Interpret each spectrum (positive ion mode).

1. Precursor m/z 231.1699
+ (up to 4%) at m/z 86.0714 118.0872 154.0618 167.0810 182.0579 192.9377 201.0712 203.0554 208.0246 208.0708 214.1457.
++ (4 to 15%) at m/z 172.0783 186.1640 200.0709 214.0785.
+++ (15 to 50%) at m/z 215.0945 231.1702 [C11H23N2O3+ (precursor)].
++++ (over 50%) at m/z 86.0961 [C5H12N+ (C6H11NO3 lost)].
Identity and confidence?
Ion C11H23N2O3+, likely [M+H]+ of C11H22N2O3; structure open. Estimated probability 0.91. RT = 0.7 min

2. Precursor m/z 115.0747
++ (4 to 15%) at m/z 97.0271.
++++ (over 50%) at m/z 97.0639 [C6H9O+ (H2O lost)] 115.0743 [C6H11O2+ (precursor)].
Which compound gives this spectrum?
Composition C6H11O2+; not identified further. Estimated probability 0.99. RT = 0.8 min.
Candidates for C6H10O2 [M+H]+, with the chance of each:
Gamma-Caprolactone, CCC1CCC(=O)O1 (10%)
something else (90%)

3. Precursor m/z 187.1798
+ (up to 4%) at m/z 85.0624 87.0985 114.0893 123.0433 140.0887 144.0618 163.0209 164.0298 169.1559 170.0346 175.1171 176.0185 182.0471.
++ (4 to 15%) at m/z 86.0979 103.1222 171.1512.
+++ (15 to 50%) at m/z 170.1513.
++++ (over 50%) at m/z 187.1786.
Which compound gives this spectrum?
Unassigned. RT = 1.0 min

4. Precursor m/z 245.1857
++ (4 to 15%) at m/z 98.9753 104.1006 129.1034 132.0997 190.0883 199.0141 199.1833 201.1307 203.9697 210.0040 214.0861 215.1134 219.0569 222.0313 227.0313 243.1816.
++++ (over 50%) at m/z 86.0961 [C5H12N+ (C7H13NO3 lost)] 245.1857 [C12H25N2O3+ (precursor)].
What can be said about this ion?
Ion C12H25N2O3+, likely [M+H]+ of C12H24N2O3; structure open. Likely class: Carboxylic acids and derivatives. Estimated probability 0.91. RT = 1.6 min.
Candidates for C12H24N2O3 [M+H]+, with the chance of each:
Leucylleucine, CC(C)CC(N)C(=O)NC(CC(C)C)C(=O)O (17%)
2-(2-aminohexanoylamino)-4-methylpentanoic acid, CCCCC(N)C(=O)NC(CC(C)C)C(=O)O (8%)
H-Leu-Ile-OH, CCC(C)C(NC(=O)C(N)CC(C)C)C(=O)O (7%)
H-Ile-Leu-OH, CCC(C)C(N)C(=O)NC(CC(C)C)C(=O)O (4%)
something else (64%)

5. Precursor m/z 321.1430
+ (up to 4%) at m/z 304.3170.
++ (4 to 15%) at m/z 121.0649 [C8H9O+] 157.0990 162.0681 164.0747 208.0752 [C14H10NO+ (C2H11NO4 lost)] 214.1049 229.1354 231.1462 258.1132 [C15H16NO3+ (CH5NO2 lost)] 259.1421 [C15H19N2O2+ (CH2O3 lost)] 275.1400 [C15H19N2O3+ (CH2O2 lost)] 285.1238 [C16H17N2O3+ (2 H2O lost)] 305.1687.
+++ (15 to 50%) at m/z 257.1267 [C15H17N2O2+ (CH2O2 + H2O lost)] 305.1220.
++++ (over 50%) at m/z 303.1346 [C16H19N2O4+ (H2O lost)] 304.1188 [C16H18NO5+ (NH3 lost)].
Annotation?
Composition C16H21N2O5+; not identified further. Estimated probability 1.00. RT = 2.7 min

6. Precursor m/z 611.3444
++ (4 to 15%) at m/z 197.1074 [C13H13N2+] 210.1170 211.1241 [C14H15N2+] 212.1328 269.1319 [C21H17+] 329.1492 [C18H21N2O4+] 345.1771.
+++ (15 to 50%) at m/z 225.1365 [C12H19NO3+•] 285.1607 [C17H21N2O2+] 301.1552 [C17H21N2O3+] 343.1640 [C19H23N2O4+] 359.1581 469.2561 594.3346.
++++ (over 50%) at m/z 344.1708 [C16H26NO7+] 468.2507 593.3339 [C33H45N4O6+ (H2O lost)] 611.3426 [C33H47N4O7+ (precursor)].
Best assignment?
Ion C33H47N4O7+, likely [M+H]+ of C33H46N4O7; structure open. Estimated probability 0.94. RT = 2.8 min.
Candidates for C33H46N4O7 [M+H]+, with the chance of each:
CCC1C(C=C2NC(Cc3[nH]c(CC4NC(=O)C(C(C)O)=C4C)c(C)c3CCC(=O)O)=C(CCC(=O)O)C2C)NC(=O)C1C (6%)
CC=C1C(O)NC(Cc2[nH]c(C=c3[nH]c(=C(O)C4NC(=O)C(C)C4CC)c(C)c3CCC(=O)O)c(CCC(=O)O)c2C)C1C (6%)
something else (88%)

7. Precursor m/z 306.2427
+ (up to 4%) at m/z 81.0508 83.0617 83.0837 93.0714 97.0639 [C6H9O+] 112.0504 121.1016 [C9H13+ (C10H19NO2 lost)] 140.0811 148.0747 [C9H10NO+ (C10H22O lost)] 164.0699 [C9H10NO2+ (C10H22 lost)] 186.0725 202.0484 237.1539 260.0992 301.0358 304.1117.
+++ (15 to 50%) at m/z 80.0498 [C5H6N+].
++++ (over 50%) at m/z 306.2417 [C19H32NO2+ (precursor)].
What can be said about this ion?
Composition C19H32NO2+; not identified further. Estimated probability 0.94. RT = 3.1 min

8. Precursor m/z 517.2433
+++ (15 to 50%) at m/z 201.1288 223.1106 [C16H15O+] 231.1029 [C14H15O3+] 283.1332 [C18H19O3+] 333.1857 [C23H25O2+ (C5H12O7 lost)] 375.1920 415.2115 [C24H31O6+ (C4H6O3 lost)] 457.2261 517.2408 [C28H37O9+ (precursor)].
++++ (over 50%) at m/z 95.0487 [C6H7O+] 185.0943 245.1170 [C15H17O3+] 351.1985 [C16H31O8+ (C12H6O lost)] 379.1898 [C24H27O4+ (C4H10O5 lost)] 393.2062 [C25H29O4+ (C3H8O5 lost)] 397.2016 [C24H29O5+ (C4H8O4 lost)] 421.2015 [C26H29O5+ (C2H8O4 lost)] 439.2097 [C26H31O6+ (C2H6O3 lost)].
Annotation?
Ion C28H37O9+, likely [M+H]+ of C28H36O9; structure open. Estimated probability 0.93. RT = 3.2 min

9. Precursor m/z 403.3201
++ (4 to 15%) at m/z 95.0902 109.1014 [C8H13+] 129.0922 135.1136 145.1025 147.1175 [C11H15+] 211.1483 [C16H19+ (C10H24O3 lost)] 227.1715 253.1895 255.2103 [C19H27+ (C7H16O3 lost)] 257.1854 323.2708 [C24H35+ (C2H8O3 lost)] 349.2883 [C26H37+ (3 H2O lost)] 368.2955.
+++ (15 to 50%) at m/z 367.2984 [C26H39O+ (2 H2O lost)] 386.3156 403.3193 [C26H43O3+ (precursor)].
++++ (over 50%) at m/z 385.3116 [C26H41O2+ (H2O lost)].
What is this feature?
Composition C26H43O3+; not identified further. Estimated probability 1.00. RT = 3.4 min

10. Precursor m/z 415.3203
++ (4 to 15%) at m/z 128.0623 [C10H8+•] 133.0987 143.0926 144.0831 183.1170 [C14H15+] 194.1615 212.1525 249.1798 254.1981 283.1611 288.1965 325.2610 393.3360.
+++ (15 to 50%) at m/z 199.1514 213.1627 [C16H21+] 398.3093 415.3210 [C27H43O3+ (precursor)].
++++ (over 50%) at m/z 397.3085 [C27H41O2+ (H2O lost)].
Annotation?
Composition C27H43O3+; not identified further. Estimated probability 0.98. RT = 4.3 min.
Candidates, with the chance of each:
delta7-Dafachronic acid, CC(CCCC(C)C1CCC2C3=CCC4CC(=O)CCC4(C)C3CCC21C)C(=O)O as [M+H]+ (7%)
CC(CCCC(C)C1CCC2C3CC=C4CC(O)CCC4(C)C3CCC12CO)C(=O)O as [M+H-H2O]+ (in silico) (4%)
something else (89%)

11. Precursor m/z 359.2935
++ (4 to 15%) at m/z 81.0698 [C6H9+] 95.0834 121.1016 [C9H13+] 123.1162 [C9H15+] 135.1161 [C10H15+] 149.1306 181.1222 [C11H17O2+ (C13H22 lost)] 191.1787 [C14H23+ (C10H16O2 lost)] 195.1394 209.1540 [C13H21O2+ (C11H18 lost)] 231.2062 235.1670 263.1986 [C17H27O2+ (C7H12 lost)] 323.2737 [C24H35+ (2 H2O lost)] 341.2851 [C24H37O+ (H2O lost)].
+++ (15 to 50%) at m/z 109.0997 163.1469 [C12H19+ (C12H20O2 lost)].
++++ (over 50%) at m/z 359.2939 [C24H39O2+ (precursor)].
Identity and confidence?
Composition C24H39O2+; not identified further. Estimated probability 1.00. RT = 5.1 min

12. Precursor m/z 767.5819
+ (up to 4%) at m/z 107.0855 195.1420 247.1707 339.2664 359.2861.
++ (4 to 15%) at m/z 161.1352 261.1855 [C17H25O2+] 309.2604 355.2622 [C24H35O2+] 356.2626 373.2695 375.2902 [C24H39O3+] 713.5508 [C48H73O4+ (3 H2O lost)] 714.5557 730.5502 [C48H74O5+•].
+++ (15 to 50%) at m/z 358.2842 729.5384.
++++ (over 50%) at m/z 357.2782 [C24H37O2+].
Identity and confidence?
Ion C48H79O7+, likely [M+H]+ of C48H78O7; structure open. Estimated probability 0.74. RT = 7.1 min.
Candidates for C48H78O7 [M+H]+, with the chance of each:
CC(CCC(=O)OC1CCC2(C)C(CCC3C2CC(O)C2(C)C(C(C)CCC(=O)O)CCC32)C1)C1CCC2C3CCC4CC(O)CCC4(C)C3CC(O)C12C (11%)
CC(CCC(=O)OC1CCC2(C)C(C1)CC(O)C1C2CCC2(C)C(C(C)CCC(=O)O)CCC12)C1CCC2C3C(O)CC4CC(O)CCC4(C)C3CCC12C (5%)
something else (84%)
